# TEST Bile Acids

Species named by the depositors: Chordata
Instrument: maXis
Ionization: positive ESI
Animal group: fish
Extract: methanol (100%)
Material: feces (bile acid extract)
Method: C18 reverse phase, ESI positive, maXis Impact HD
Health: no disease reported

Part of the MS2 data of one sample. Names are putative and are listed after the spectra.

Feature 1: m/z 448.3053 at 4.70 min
VERY STRONG: 319.2415 [C24H31+], 337.2518 [C24H33O+] | STRONG: 159.1177 [C12H15+], 211.1483 [C16H19+], 355.2637 [C24H35O2+ loss of C2H7NO3], 430.2967 [C26H40NO4+ loss of H2O] | MEDIUM: 105.0700 [C8H9+], 133.1008 [C10H13+], 145.0999, 161.1340, 169.1021 [C13H13+], 173.1310, 177.1267 [C12H17O+], 185.1325 [C14H17+], 199.1474 [C15H19+], 201.1626, 209.1320 [C16H17+], 213.1656, 223.1477 [C17H19+], 225.1653, 227.1444, 229.1586 [C16H21O+], 237.1621, 241.1586 [C17H21O+], 251.1776, 253.1950 [C19H25+], 255.1737 [C18H23O+], 269.1894 [C19H25O+], 277.1942, 281.1904, 295.2087, 309.2557, 320.2434, 338.2581, 356.2664, 412.2891
Feature 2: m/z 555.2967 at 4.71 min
VERY STRONG: 475.3391 [C27H48NaO5+ loss of SO3] | STRONG: 476.3409 | MEDIUM: 457.3281 [C27H46NaO4+ loss of H2O4S], 458.3340 | WEAK: 439.3179, 440.3239, 473.3244, 477.3420
Feature 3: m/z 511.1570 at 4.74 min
VERY STRONG: 149.0229 [C8H5O3+], 207.0642 [C11H11O4+], 265.1060 [C14H17O5+] | STRONG: 511.1572 [C25H28NaO10+ (precursor)] | MEDIUM: 150.0278, 161.0560, 189.0508, 208.0697, 209.1300, 213.1612, 247.0594 [C13H11O5+], 287.0848, 305.1010 [C16H17O6+], 397.2990, 413.3082, 414.3037, 453.1126 | WEAK: 133.1026, 143.0874, 147.0419, 173.0947, 181.1035, 184.0749, 190.0640, 229.1562, 230.2446, 266.1086, 276.1446, 286.1415, 287.1151, 303.1662, 355.2582, 395.2868, 432.3222, 454.1085, 508.2972
Feature 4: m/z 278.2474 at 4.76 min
VERY STRONG: 163.1115 [C11H15O+], 233.1888 | STRONG: 149.0962 [C10H13O+], 177.1267 [C12H17O+] | MEDIUM: 121.0645 [C8H9O+], 135.0808 [C9H11O+], 147.0792, 150.1012, 164.1147, 191.1447, 234.1932, 278.2485 [C18H32NO+ (precursor)] | WEAK: 105.0731, 107.0503, 107.0873, 120.0547, 121.1035, 122.0692, 131.0842, 133.0672, 136.0845, 145.1018, 148.0882, 149.0236, 151.1021, 161.0948, 162.1039, 165.0561, 176.1199, 178.1284
Feature 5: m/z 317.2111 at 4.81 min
VERY STRONG: 147.0800 [C10H11O+] | MEDIUM: 105.0739, 125.0971, 131.0847 [C10H11+], 133.1023, 135.1183, 145.1008 [C11H13+], 147.1177 [C11H15+], 148.0857, 149.0958 [C10H13O+], 159.1149, 163.1131, 187.1118 [C13H15O+], 197.1320 [C15H17+], 201.1239, 211.1463, 253.1970, 271.2046 [C19H27O+ loss of CH2O2] | WEAK: 107.0493 [C7H7O+], 107.0876, 109.0972, 119.0864 [C9H11+], 151.1099, 153.1259, 161.0976, 164.1214, 171.0751, 173.1355, 175.1485, 187.1542, 189.1265, 199.1085, 213.1309, 243.1743, 299.2014, 317.2151
Feature 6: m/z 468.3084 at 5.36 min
VERY STRONG: 184.0734 [C5H15NO4P+] | MEDIUM: 104.1077 [C5H14NO+], 185.0761 | WEAK: 105.0653, 105.1060, 125.0043, 139.0732, 180.1694, 215.1720, 229.2062, 258.1030, 282.8881, 285.2446, 286.2508, 351.2301, 405.0301, 431.1504, 466.3203
Feature 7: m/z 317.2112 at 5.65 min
VERY STRONG: 149.0965 [C10H13O+], 317.2107 [C20H29O3+ (precursor)] | STRONG: 163.1112 [C11H15O+], 253.1949 [C19H25+ loss of CH2O2 + H2O] | MEDIUM: 95.0871, 107.0484 [C7H7O+], 107.0836, 109.0971, 123.1207, 133.0649 [C9H9O+], 133.0996, 135.1150, 136.1185, 143.0850 [C11H11+], 147.0820, 147.1180, 150.1000, 155.0804, 156.0875, 162.1320, 164.1147, 169.1007 [C13H13+], 171.1224, 173.1303, 177.1329, 189.1270 [C13H17O+], 197.1301, 201.1268 [C14H17O+], 211.1464, 215.1425 [C15H19O+], 225.1624, 227.1438 [C16H19O+ loss of C4H10O2], 229.1606, 254.2030 [C19H26+•], 271.2059 [C19H27O+ loss of CH2O2] | WEAK: 243.2121
Feature 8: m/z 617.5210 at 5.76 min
VERY STRONG: 320.2551 [C18H35NNaO2+] | MEDIUM: 318.2404 [C18H33NNaO2+], 321.2581, 477.9900, 540.0089 | WEAK: 319.2451, 322.2632, 475.9961, 558.0193
Feature 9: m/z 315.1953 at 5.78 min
VERY STRONG: 187.1115 [C13H15O+] | STRONG: 199.1119 [C14H15O+] | MEDIUM: 145.0648 [C10H9O+], 147.0822, 157.0650 [C11H9O+], 171.0812 [C12H11O+], 173.0960 [C12H13O+], 188.1141, 201.1234, 209.1319 [C16H17+], 213.1280 [C15H17O+], 227.1413, 269.1903 [C19H25O+ loss of CH2O2], 315.1996 | WEAK: 107.0822, 117.0704 [C9H9+], 129.0687, 131.0835, 171.1160 [C13H15+], 172.0901, 181.1032, 183.1191, 185.1339, 200.1153, 214.1315, 227.1818, 251.1799 [C19H23+ loss of CH2O2 + H2O]
Feature 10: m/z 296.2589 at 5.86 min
VERY STRONG: 145.1007 [C11H13+] | MEDIUM: 95.0837, 107.0850 [C8H11+], 119.0798, 121.1064, 133.0987, 135.1154, 139.1172, 141.1297, 148.1188, 149.1322 [C11H17+], 151.0770, 155.0865, 159.1171 [C12H15+], 161.1311, 169.1034, 183.1205, 185.1300, 189.1652, 195.1190, 197.1353, 201.1666, 209.0593, 239.1426, 265.1166, 279.2350, 282.1665, 284.1734, 294.2082, 294.2781
Feature 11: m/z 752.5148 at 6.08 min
VERY STRONG: 133.0863 [C6H13O3+], 233.1907 [C16H25O+], 277.2157 [C18H29O2+] | STRONG: 177.1128 [C8H17O4+], 752.5157 [C38H74NO13+ (precursor)] | MEDIUM: 121.0647 [C8H9O+], 131.0731, 147.0792, 149.0972, 163.1123 [C11H15O+], 165.0907 [C10H13O2+], 175.1006, 191.1060 [C12H15O2+], 209.1173 [C12H17O3+], 211.1321 [C12H19O3+], 221.1409 [C13H19NO2+•], 234.1952, 235.1342, 259.2043, 275.2025, 275.2345, 278.2163, 303.2309 [C20H31O2+], 321.2428 [C20H33O3+], 623.3634 [C30H55O13+], 735.4883 [C38H71O13+ loss of NH3] | WEAK: 134.0879, 184.0757, 219.1251, 253.1416, 260.2155, 283.1760 [C12H27O7+], 309.1934, 322.2433, 397.2360, 736.4850 [C37H70NO13+ loss of CH4]
Feature 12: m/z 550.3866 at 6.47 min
VERY STRONG: 184.0737 [C5H15NO4P+] | MEDIUM: 104.1077 [C5H14NO+], 185.0770, 550.3862 [C28H57NO7P+ (precursor)] | WEAK: 105.1117, 125.0005, 258.1111, 532.3691

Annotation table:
1 (448.3053): Ion formula C26H42NO5+; adduct and structure open.
2 (555.2967): C27H48NaO8S+; most likely C27H48O8S as [M+Na]+. No structure assigned.
3 (511.1570): C25H28NaO10+; most likely C25H28O10 as [M+Na]+. No structure assigned. (p = 0.94).
Chance of each structure for C25H28O10 [M+Na]+: CC(O)COC(=O)c1ccc(C(=O)OCC(C)OC(=O)c2ccc(C(=O)OCC(C)O)cc2)cc1 (25%) | CC(O)COC(=O)c1ccccc1C(=O)OCC(C)OC(=O)c1ccccc1C(=O)OCC(C)O (in silico) (6%) | none of these (69%)
4 (278.2474): Ion formula C18H32NO+; adduct and structure open.
5 (317.2111): Ion formula C20H29O3+; adduct and structure open.
6 (468.3084): Lipid: LPC 14:0 (C22H46NO7P, [M+H]+).
7 (317.2112): C20H29O3+; most likely C20H28O3 as [M+H]+. No structure assigned. Class: Prenol lipids. (p = 0.93).
Chance of each structure for C20H28O3 [M+H]+: CC(C)C1C=CC2=C(CCC3C(C)(C(=O)O)CCCC23C)C1=O (44%) | C=CC1(C)CC2CCC3C(C)(C(=O)O)CCCC3(C)C2=CC1=O (13%) | CC(C)C1=CC2=CCC3C(C)(C(=O)O)CCCC3(C)C2CC1=O (11%) | C=C1C(=O)C23CCC1CC2C1(C)CCCC(C)(C(=O)O)C1CC3 (7%) | CC1=CC23CCC4C(C)(C(=O)O)CCCC4(C)C2CC1C(=O)C3 (4%) | none of these (21%)
8 (617.5210): Ion formula C36H70N2NaO4+; adduct and structure open. (p = 0.96)
9 (315.1953): Level 2: 1,4a-dimethyl-9-oxo-7-propan-2-yl-3,4,10,10a-tetrahydro-2H-phenanthrene-1-carboxylic acid | C20H26O3 | [M+H]+ | C12CC(=O)c3cc(C(C)C)ccc3C1(C)CCCC2(C)C(=O)O
10 (296.2589): Ion formula C18H34NO2+; adduct and structure open.
11 (752.5148): C38H74NO13+; most likely C38H70O13 as [M+NH4]+. No structure assigned.
Chance of each structure for C38H70O13 [M+NH4]+: CC(C)(C)CC(C)(C)c1ccc(OCCOCCOCCOCCOCCOCCOCCOCCOCCOCCOCCOCCO)cc1 (48%) | CCCCCCCCc1ccc(OCCOCCOCCOCCOCCOCCOCCOCCOCCOCCOCCOCCO)cc1 (12%) | none of these (40%)
12 (550.3866): lysophosphatidylcholine; LPC 20:1; C28H56NO7P; [M+H]+. Double-bond position and branching are not determined.
